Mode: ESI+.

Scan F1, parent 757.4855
265.141	21 = C13H22NaO4+
365.230	8 = C19H34NaO5+
415.245	64 = C23H36NaO5+
497.323	20 = C29H46NaO5+
515.334	65 = C29H48NaO6+
739.475	84 = C42H68NaO9+ (loss of H2O)
757.485	100 = precursor
Call: C42H70NaO10+; most likely C42H70O10 as [M+Na]+. No structure assigned. Likely class: Prenol lipids. Retention time: 490 s.
Chance of each structure for C42H70O10 [M+Na]+: 17-Epi-deoxy(O-8)-salinomycin, CCC(C(=O)O)C1CCC(C)C(C(C)C(O)C(C)C(=O)C(CC)C2OC3(C=CCC4(CCC(C)(C5CCC(O)(CC)C(C)O5)O4)O3)C(C)CC2C)O1 (48%) | CCC1CCC(C2(C)CCC3(O2)OC2(CCC3=O)OC(C(CC)C(=O)C(C)C(O)C(C)C3OC(C(CC)C(=O)O)CCC3C)C(C)CC2C)OC1C (22%) | CCC(CC(C)C(O)C(C)C1OC(C(CC)C(=O)O)CCC1C)C1OC2(C=CC(=O)C3(CCC(C)(C4CCC(O)(CC)C(C)O4)O3)O2)C(C)CC1C (5%) | none of these (25%)

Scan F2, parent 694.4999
81.070	18 = C6H9+
83.086	23 = C6H11+
95.086	29 = C7H11+
97.102	17 = C7H13+
109.101	22 = C8H13+
123.117	12 = C9H15+
257.248	12 = C16H33O2+
313.273	33 = C19H37O3+
315.253	11 = C18H35O4+
553.482	100 = C34H65O5+
Call: Ion formula C36H73NO9P+; adduct and structure open. Likely class: Glycerophospholipids. Retention time: 466 s.

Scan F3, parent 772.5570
137.096	56 = C9H13O+
165.127	42 = C11H17O+
179.143	52 = C12H19O+
183.138	41 = C11H19O2+
217.158	44 = C15H21O+
225.148	85 = C13H21O3+
235.169	100 = C15H23O2+
237.185	53 = C15H25O2+
253.179	56 = C15H25O3+
441.336	41
Call: C42H78NO11+; most likely C42H74O11 as [M+NH4]+. No structure assigned. Retention time: 476 s.

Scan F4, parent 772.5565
137.096	63 = C9H13O+
165.127	42 = C11H17O+
179.143	43 = C12H19O+
217.159	47 = C15H21O+
225.148	86 = C13H21O3+
235.169	100 = C15H23O2+
237.185	66 = C15H25O2+
253.179	59 = C15H25O3+
359.258	45 = C23H35O3+
441.336	41
Call: C42H78NO11+; most likely C42H74O11 as [M+NH4]+. No structure assigned. Retention time: 471 s.

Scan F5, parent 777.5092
184.073	14 = C9H12O4+•
265.141	12 = C13H22NaO4+
417.261	23 = C23H38NaO5+
435.271	37 = C23H40NaO6+
499.338	18
517.350	30 = C29H50NaO6+
535.366	11 = C31H51O7+
741.490	100
759.500	79 = C42H72NaO10+ (loss of H2O)
777.511	22 = precursor
Call: C42H74NaO11+; most likely C42H74O11 as [M+Na]+. No structure assigned. Likely class: Prenol lipids. Retention time: 501 s.

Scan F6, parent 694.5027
81.070	17 = C6H9+
83.086	21 = C6H11+
95.086	27 = C7H11+
97.102	19 = C7H13+
109.101	23 = C8H13+
111.117	10 = C8H15+
123.117	12 = C9H15+
257.247	13 = C16H33O2+
313.273	33 = C19H37O3+
553.483	100 = C34H65O5+
Call: Ion formula C36H73NO9P+; adduct and structure open. Likely class: Glycerophospholipids. Retention time: 460 s.

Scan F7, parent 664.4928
81.070	30 = C6H9+
83.086	21 = C6H11+
85.102	9 = C6H13+
95.086	39 = C7H11+
97.102	28 = C7H13+
109.101	29 = C8H13+
111.117	15 = C8H15+
123.117	22 = C9H15+
137.132	13 = C10H17+
523.472	100 = C33H63O4+
Call: [M+H]+ of PE 30:0, C35H70NO8P (rule-based lipid annotation). Only the total of carbons and double bonds is known. Retention time: 489 s.

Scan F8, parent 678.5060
81.070	32 = C6H9+
83.086	26 = C6H11+
85.102	15 = C6H13+
95.086	38 = C7H11+
97.102	21 = C7H13+
109.101	31 = C8H13+
111.117	20 = C8H15+
123.117	19 = C9H15+
137.132	10 = C10H17+
537.487	100 = C34H65O4+
Call: Fragments are those of a phosphatidylethanolamine. Mass fits PE 31:0, C36H72NO8P, as [M+H]+. Retention time: 502 s.

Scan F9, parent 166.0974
84.045	7 = C4H6NO+ (loss of C4H6N2)
115.964	28
116.972	6
120.081	6
124.087	100 = C6H10N3+ (loss of C2H2O)
125.071	8 = C6H9N2O+ (loss of C2H3N)
138.081	7
142.967	8
166.097	53 = precursor
Call: C8H12N3O+; most likely C8H11N3O as [M+H]+. No structure assigned. Likely class: Organonitrogen compounds. Retention time: 484 s.
Chance of each structure for C8H11N3O [M+H]+: N-(4,6-dimethylpyrimidin-2-yl)acetamide, CC(=O)Nc1nc(C)cc(C)n1 (5%) | N-(2,5-dimethylpyrimidin-4-yl)acetamide, CC(=O)Nc1nc(C)ncc1C (in silico) (5%) | none of these (90%)

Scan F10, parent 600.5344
84.081	2 = C5H10N+
86.097	8 = C5H12N+
510.469	2 = C35H60NO+ (loss of C4H10O2)
528.477	41 = C35H62NO2+ (loss of C4H8O)
582.522	10
600.534	100 = precursor
Call: Formula only (level 4): C39H69NO3, [M+H]+. Retention time: 504 s.

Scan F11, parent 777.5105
184.073	11 = C9H12O4+•
265.141	8 = C13H22NaO4+
417.261	18 = C23H38NaO5+
435.271	28 = C23H40NaO6+
499.339	18 = C29H48NaO5+
517.350	29 = C29H50NaO6+
535.363	10
741.490	100
759.501	82 = C42H72NaO10+ (loss of H2O)
777.512	22 = precursor
Call: C42H74NaO11+; most likely C42H74O11 as [M+Na]+. No structure assigned. Likely class: Prenol lipids. Retention time: 486 s.

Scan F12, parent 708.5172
81.070	17 = C6H9+
83.086	22 = C6H11+
95.086	29 = C7H11+
97.102	23 = C7H13+
109.101	20 = C8H13+
111.117	12 = C8H15+
123.117	15 = C9H15+
313.273	11 = C19H37O3+
327.289	26 = C20H39O3+
567.498	100 = C35H67O5+
Call: Ion formula C37H75NO9P+; adduct and structure open. Likely class: Glycerophospholipids. Retention time: 466 s.

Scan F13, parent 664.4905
81.070	28 = C6H9+
83.086	20 = C6H11+
85.102	11 = C6H13+
95.086	40 = C7H11+
97.102	20 = C7H13+
109.101	26 = C8H13+
111.117	16 = C8H15+
123.117	19 = C9H15+
137.132	14 = C10H17+
523.472	100 = C33H63O4+
Call: [M+H]+ of PE 30:0, C35H70NO8P (rule-based lipid annotation). Sum composition; the individual chains are not resolved. Retention time: 483 s.

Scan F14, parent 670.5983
81.070	51 = C6H9+
83.086	32 = C6H11+
85.065	48 = C5H9O+
95.086	81 = C7H11+
97.102	41 = C7H13+
109.101	39 = C8H13+
383.315	100 = C23H43O4+
397.331	60 = C24H45O4+
411.346	85 = C25H47O4+
551.503	49 = C35H67O4+
Call: triacylglycerol; TG 37:0; C40H76O6; [M+NH4]+. Only the total of carbons and double bonds is known. Retention time: 500 s.

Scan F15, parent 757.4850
265.141	20 = C13H22NaO4+
365.228	6 = C28H29+
415.245	57 = C23H36NaO5+
497.324	18 = C29H46NaO5+
515.334	59 = C29H48NaO6+
739.475	79 = C42H68NaO9+ (loss of H2O)
757.485	100 = precursor
Call: C42H70NaO10+; most likely C42H70O10 as [M+Na]+. No structure assigned. Likely class: Prenol lipids. Retention time: 495 s.
Chance of each structure for C42H70O10 [M+Na]+: 17-Epi-deoxy(O-8)-salinomycin, CCC(C(=O)O)C1CCC(C)C(C(C)C(O)C(C)C(=O)C(CC)C2OC3(C=CCC4(CCC(C)(C5CCC(O)(CC)C(C)O5)O4)O3)C(C)CC2C)O1 (48%) | CCC1CCC(C2(C)CCC3(O2)OC2(CCC3=O)OC(C(CC)C(=O)C(C)C(O)C(C)C3OC(C(CC)C(=O)O)CCC3C)C(C)CC2C)OC1C (22%) | CCC(CC(C)C(O)C(C)C1OC(C(CC)C(=O)O)CCC1C)C1OC2(C=CC(=O)C3(CCC(C)(C4CCC(O)(CC)C(C)O4)O3)O2)C(C)CC1C (5%) | none of these (25%)

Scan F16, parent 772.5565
137.096	57 = C9H13O+
165.127	44 = C11H17O+
179.143	53 = C12H19O+
217.159	49 = C15H21O+
225.148	85 = C13H21O3+
235.169	100 = C15H23O2+
237.185	64 = C15H25O2+
253.179	60 = C15H25O3+
359.258	44 = C23H35O3+
441.336	44
Call: C42H78NO11+; most likely C42H74O11 as [M+NH4]+. No structure assigned. Retention time: 466 s.

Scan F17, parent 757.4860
265.141	29 = C13H22NaO4+
365.231	8 = C19H34NaO5+
415.245	70 = C23H36NaO5+
491.299	7 = C26H44NaO7+
497.322	24
515.334	64 = C29H48NaO6+
739.475	100 = C42H68NaO9+ (loss of H2O)
757.485	66 = precursor
Call: C42H70NaO10+; most likely C42H70O10 as [M+Na]+. No structure assigned. Likely class: Prenol lipids. Retention time: 460 s.
Chance of each structure for C42H70O10 [M+Na]+: 17-Epi-deoxy(O-8)-salinomycin, CCC(C(=O)O)C1CCC(C)C(C(C)C(O)C(C)C(=O)C(CC)C2OC3(C=CCC4(CCC(C)(C5CCC(O)(CC)C(C)O5)O4)O3)C(C)CC2C)O1 (48%) | CCC1CCC(C2(C)CCC3(O2)OC2(CCC3=O)OC(C(CC)C(=O)C(C)C(O)C(C)C3OC(C(CC)C(=O)O)CCC3C)C(C)CC2C)OC1C (22%) | CCC(CC(C)C(O)C(C)C1OC(C(CC)C(=O)O)CCC1C)C1OC2(C=CC(=O)C3(CCC(C)(C4CCC(O)(CC)C(C)O4)O3)O2)C(C)CC1C (5%) | none of these (25%)

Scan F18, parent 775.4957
184.073	7
265.141	23 = C13H22NaO4+
365.230	19 = C19H34NaO5+
415.245	8 = C23H36NaO5+
491.296	13
517.312	11 = C28H46NaO7+
535.324	100 = C28H48NaO8+
739.475	29
757.488	13 = C42H70NaO10+ (loss of H2O)
775.503	8 = precursor
Call: C42H72NaO11+; most likely C42H72O11 as [M+Na]+. No structure assigned. Retention time: 489 s.
Chance of each structure for C42H72O11 [M+Na]+: CCC(C(=O)O)C1CCC(C)C(C(C)C(O)C(C)C(=O)C(CC)C2OC3(CCC(O)C4(CCC(C)(C5CCC(O)(CC)C(C)O5)O4)O3)C(C)CC2C)O1 (46%) | CCCCCC(OC(C)O)C1(C)CCC2(O1)OC1(C=CC2O)OC(C(CC)C(=O)C(C)C(O)C(C)C2OC(C(CC)C(=O)O)CCC2C)C(C)CC1C (9%) | none of these (45%)

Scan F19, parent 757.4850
265.141	12 = C13H22NaO4+
365.229	4 = C19H34NaO5+
415.245	37 = C23H36NaO5+
497.323	10 = C29H46NaO5+
515.334	53 = C29H48NaO6+
713.496	3 = C41H70NaO8+ (loss of CO2)
739.475	58 = C42H68NaO9+ (loss of H2O)
757.485	100 = precursor
Call: C42H70NaO10+; most likely C42H70O10 as [M+Na]+. No structure assigned. Likely class: Prenol lipids. Retention time: 500 s.
Chance of each structure for C42H70O10 [M+Na]+: 17-Epi-deoxy(O-8)-salinomycin, CCC(C(=O)O)C1CCC(C)C(C(C)C(O)C(C)C(=O)C(CC)C2OC3(C=CCC4(CCC(C)(C5CCC(O)(CC)C(C)O5)O4)O3)C(C)CC2C)O1 (48%) | CCC1CCC(C2(C)CCC3(O2)OC2(CCC3=O)OC(C(CC)C(=O)C(C)C(O)C(C)C3OC(C(CC)C(=O)O)CCC3C)C(C)CC2C)OC1C (22%) | CCC(CC(C)C(O)C(C)C1OC(C(CC)C(=O)O)CCC1C)C1OC2(C=CC(=O)C3(CCC(C)(C4CCC(O)(CC)C(C)O4)O3)O2)C(C)CC1C (5%) | none of these (25%)

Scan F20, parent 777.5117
265.141	6 = C13H22NaO4+
417.261	14 = C23H38NaO5+
435.271	25 = C23H40NaO6+
499.339	18 = C29H48NaO5+
517.349	31 = C29H50NaO6+
535.360	11 = C29H52NaO7+
741.490	100
759.501	78 = C42H72NaO10+ (loss of H2O)
777.511	18 = precursor
Call: C42H74NaO11+; most likely C42H74O11 as [M+Na]+. No structure assigned. Likely class: Prenol lipids. Retention time: 461 s.

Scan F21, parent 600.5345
84.081	2 = C5H10N+
86.097	10 = C5H12N+
95.086	2 = C7H11+
163.147	2
510.468	4 = C35H60NO+ (loss of C4H10O2)
528.477	40 = C35H62NO2+ (loss of C4H8O)
582.524	10 = C39H68NO2+ (loss of H2O)
600.535	100 = precursor
Call: Formula only (level 4): C39H69NO3, [M+H]+. Retention time: 491 s.

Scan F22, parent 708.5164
81.070	21 = C6H9+
83.086	25 = C6H11+
95.086	31 = C7H11+
97.102	26 = C7H13+
109.101	25 = C8H13+
111.117	10 = C8H15+
123.117	12 = C9H15+
313.273	14 = C19H37O3+
327.289	22 = C20H39O3+
567.498	100 = C35H67O5+
Call: Ion formula C37H75NO9P+; adduct and structure open. Likely class: Glycerophospholipids. Retention time: 485 s.

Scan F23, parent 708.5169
81.070	20 = C6H9+
83.086	22 = C6H11+
95.086	30 = C7H11+
97.102	22 = C7H13+
109.101	21 = C8H13+
111.117	10 = C8H15+
123.117	14 = C9H15+
313.273	13 = C19H37O3+
327.289	24 = C20H39O3+
567.498	100 = C35H67O5+
Call: Ion formula C37H75NO9P+; adduct and structure open. Likely class: Glycerophospholipids. Retention time: 478 s.

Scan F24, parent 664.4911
81.070	27 = C6H9+
83.086	22 = C6H11+
85.102	10 = C6H13+
95.086	40 = C7H11+
97.102	24 = C7H13+
109.102	25 = C8H13+
111.117	18 = C8H15+
123.117	23 = C9H15+
137.133	12 = C10H17+
523.472	100 = C33H63O4+
Call: [M+H]+ of PE 30:0, C35H70NO8P (rule-based lipid annotation). Retention time: 458 s.

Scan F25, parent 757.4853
265.141	34 = C13H22NaO4+
365.229	9 = C19H34NaO5+
415.245	77 = C23H36NaO5+
491.297	7 = C26H44NaO7+
497.323	23 = C29H46NaO5+
515.334	73 = C29H48NaO6+
739.475	100 = C42H68NaO9+ (loss of H2O)
757.485	79 = precursor
Call: C42H70NaO10+; most likely C42H70O10 as [M+Na]+. No structure assigned. Likely class: Prenol lipids. Retention time: 466 s.
Chance of each structure for C42H70O10 [M+Na]+: 17-Epi-deoxy(O-8)-salinomycin, CCC(C(=O)O)C1CCC(C)C(C(C)C(O)C(C)C(=O)C(CC)C2OC3(C=CCC4(CCC(C)(C5CCC(O)(CC)C(C)O5)O4)O3)C(C)CC2C)O1 (48%) | CCC1CCC(C2(C)CCC3(O2)OC2(CCC3=O)OC(C(CC)C(=O)C(C)C(O)C(C)C3OC(C(CC)C(=O)O)CCC3C)C(C)CC2C)OC1C (22%) | CCC(CC(C)C(O)C(C)C1OC(C(CC)C(=O)O)CCC1C)C1OC2(C=CC(=O)C3(CCC(C)(C4CCC(O)(CC)C(C)O4)O3)O2)C(C)CC1C (5%) | none of these (25%)

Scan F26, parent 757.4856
265.141	33 = C13H22NaO4+
365.230	7 = C19H34NaO5+
415.245	53 = C23H36NaO5+
491.298	6 = C26H44NaO7+
497.323	21 = C29H46NaO5+
515.334	100 = C29H48NaO6+
739.475	85 = C42H68NaO9+ (loss of H2O)
757.485	97 = precursor
Call: C42H70NaO10+; most likely C42H70O10 as [M+Na]+. No structure assigned. Likely class: Prenol lipids. Retention time: 478 s.
Chance of each structure for C42H70O10 [M+Na]+: 17-Epi-deoxy(O-8)-salinomycin, CCC(C(=O)O)C1CCC(C)C(C(C)C(O)C(C)C(=O)C(CC)C2OC3(C=CCC4(CCC(C)(C5CCC(O)(CC)C(C)O5)O4)O3)C(C)CC2C)O1 (48%) | CCC1CCC(C2(C)CCC3(O2)OC2(CCC3=O)OC(C(CC)C(=O)C(C)C(O)C(C)C3OC(C(CC)C(=O)O)CCC3C)C(C)CC2C)OC1C (22%) | CCC(CC(C)C(O)C(C)C1OC(C(CC)C(=O)O)CCC1C)C1OC2(C=CC(=O)C3(CCC(C)(C4CCC(O)(CC)C(C)O4)O3)O2)C(C)CC1C (5%) | none of these (25%)

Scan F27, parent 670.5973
81.070	64 = C6H9+
85.065	57 = C5H9O+
95.086	97 = C7H11+
97.102	47 = C7H13+
99.081	46 = C6H11O+
109.102	53 = C8H13+
383.315	100 = C23H43O4+
397.330	86
411.346	93 = C25H47O4+
537.488	45 = C34H65O4+
Call: [M+NH4]+ of TG 37:0, C40H76O6 (rule-based lipid annotation). Retention time: 494 s.

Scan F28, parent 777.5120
184.073	6
265.141	8 = C13H22NaO4+
417.261	15 = C23H38NaO5+
435.271	28 = C23H40NaO6+
499.339	17 = C29H48NaO5+
517.350	33 = C29H50NaO6+
535.362	11
741.490	100
759.501	81 = C42H72NaO10+ (loss of H2O)
777.511	20 = precursor
Call: C42H74NaO11+; most likely C42H74O11 as [M+Na]+. No structure assigned. Likely class: Prenol lipids. Retention time: 479 s.

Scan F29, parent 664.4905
81.070	27 = C6H9+
83.086	22 = C6H11+
85.102	11 = C6H13+
95.086	39 = C7H11+
97.102	25 = C7H13+
109.101	28 = C8H13+
111.117	16 = C8H15+
123.117	18 = C9H15+
137.133	12 = C10H17+
523.472	100 = C33H63O4+
Call: Lipid: PE 30:0 (C35H70NO8P, [M+H]+). Only the total of carbons and double bonds is known. Retention time: 476 s.

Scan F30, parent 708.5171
81.070	19 = C6H9+
83.086	22 = C6H11+
95.086	29 = C7H11+
97.102	25 = C7H13+
109.101	24 = C8H13+
111.117	12 = C8H15+
123.117	12 = C9H15+
315.252	11
327.289	32 = C20H39O3+
567.498	100 = C35H67O5+
Call: Ion formula C37H75NO9P+; adduct and structure open. Likely class: Glycerophospholipids. Retention time: 460 s.

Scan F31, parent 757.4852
265.141	30 = C13H22NaO4+
365.229	8 = C19H34NaO5+
415.245	63 = C23H36NaO5+
491.295	4
497.323	22 = C29H46NaO5+
515.334	87 = C29H48NaO6+
739.475	88 = C42H68NaO9+ (loss of H2O)
757.485	100 = precursor
Call: C42H70NaO10+; most likely C42H70O10 as [M+Na]+. No structure assigned. Likely class: Prenol lipids. Retention time: 483 s.
Chance of each structure for C42H70O10 [M+Na]+: 17-Epi-deoxy(O-8)-salinomycin, CCC(C(=O)O)C1CCC(C)C(C(C)C(O)C(C)C(=O)C(CC)C2OC3(C=CCC4(CCC(C)(C5CCC(O)(CC)C(C)O5)O4)O3)C(C)CC2C)O1 (48%) | CCC1CCC(C2(C)CCC3(O2)OC2(CCC3=O)OC(C(CC)C(=O)C(C)C(O)C(C)C3OC(C(CC)C(=O)O)CCC3C)C(C)CC2C)OC1C (22%) | CCC(CC(C)C(O)C(C)C1OC(C(CC)C(=O)O)CCC1C)C1OC2(C=CC(=O)C3(CCC(C)(C4CCC(O)(CC)C(C)O4)O3)O2)C(C)CC1C (5%) | none of these (25%)

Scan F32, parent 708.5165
81.071	18 = C6H9+
83.086	23 = C6H11+
95.086	33 = C7H11+
97.102	21 = C7H13+
109.101	23 = C8H13+
111.117	11 = C8H15+
123.117	15 = C9H15+
313.273	15 = C19H37O3+
327.289	23 = C20H39O3+
567.498	100 = C35H67O5+
Call: Ion formula C37H75NO9P+; adduct and structure open. Likely class: Glycerophospholipids. Retention time: 491 s.

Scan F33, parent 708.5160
81.070	22 = C6H9+
83.086	24 = C6H11+
95.086	34 = C7H11+
97.102	21 = C7H13+
109.101	24 = C8H13+
111.117	10 = C8H15+
123.117	14 = C9H15+
313.273	17 = C19H37O3+
327.289	23 = C20H39O3+
567.498	100 = C35H67O5+
Call: Ion formula C37H75NO9P+; adduct and structure open. Likely class: Glycerophospholipids. Retention time: 497 s.

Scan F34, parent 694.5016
81.070	14 = C6H9+
83.086	20 = C6H11+
95.086	28 = C7H11+
97.102	14 = C7H13+
109.101	18 = C8H13+
123.117	16 = C9H15+
257.247	9 = C16H33O2+
313.272	26
315.253	10 = C18H35O4+
553.483	100 = C34H65O5+
Call: Ion formula C36H73NO9P+; adduct and structure open. Likely class: Glycerophospholipids. Retention time: 474 s.

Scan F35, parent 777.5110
184.073	19 = C9H12O4+•
265.140	11
417.260	22 = C32H33+
435.271	35 = C23H40NaO6+
499.338	18 = C29H48NaO5+
517.350	31 = C29H50NaO6+
535.364	18
741.490	100
759.501	77 = C42H72NaO10+ (loss of H2O)
777.511	28 = precursor
Call: C42H74NaO11+; most likely C42H74O11 as [M+Na]+. No structure assigned. Likely class: Prenol lipids. Retention time: 495 s.

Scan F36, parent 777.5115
265.141	8 = C13H22NaO4+
417.261	15 = C23H38NaO5+
435.271	31 = C23H40NaO6+
499.339	19 = C29H48NaO5+
517.350	31 = C29H50NaO6+
535.361	12 = C29H52NaO7+
741.490	100
759.501	80 = C42H72NaO10+ (loss of H2O)
777.511	21 = precursor
Call: C42H74NaO11+; most likely C42H74O11 as [M+Na]+. No structure assigned. Likely class: Prenol lipids. Retention time: 467 s.

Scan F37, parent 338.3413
81.070	60 = C6H9+
83.086	95 = C6H11+
95.086	74 = C7H11+
97.102	100 = C7H13+
109.101	47 = C8H13+
111.117	61 = C8H15+
121.101	48 = C9H13+
135.117	60 = C10H15+
303.304	44 = C22H39+ (loss of H2O + NH3)
338.342	48 = precursor
Call: Lipid FA 22:1 amide (C22H43NO, [M+H]+), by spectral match. Compound class: fatty acid amide. Retention time: 492 s.

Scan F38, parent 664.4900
81.070	31 = C6H9+
83.086	21 = C6H11+
85.102	11 = C6H13+
95.086	38 = C7H11+
97.102	22 = C7H13+
109.101	27 = C8H13+
111.117	17 = C8H15+
123.117	19 = C9H15+
137.133	13 = C10H17+
523.472	100 = C33H63O4+
Call: [M+H]+ of PE 30:0, C35H70NO8P (rule-based lipid annotation). Sum composition; the individual chains are not resolved. Retention time: 470 s.

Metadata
Species: Streptomyces albus
MS platform: Q Exactive
Study design: Streptomyces albus ATCC 21838 was grown on ISP2 agar and extracted with butanol and methanol to profile its metabolites.
Preparation in this study: Grown on ISP2 agar for 6 days; extracted with butanol or methanol; analysed on a Q Exactive.
Run details: strain: ATCC 21838; time: 6 days; medium: ISP2 agar
Dataset: Streptomyces albus ATCC 21838
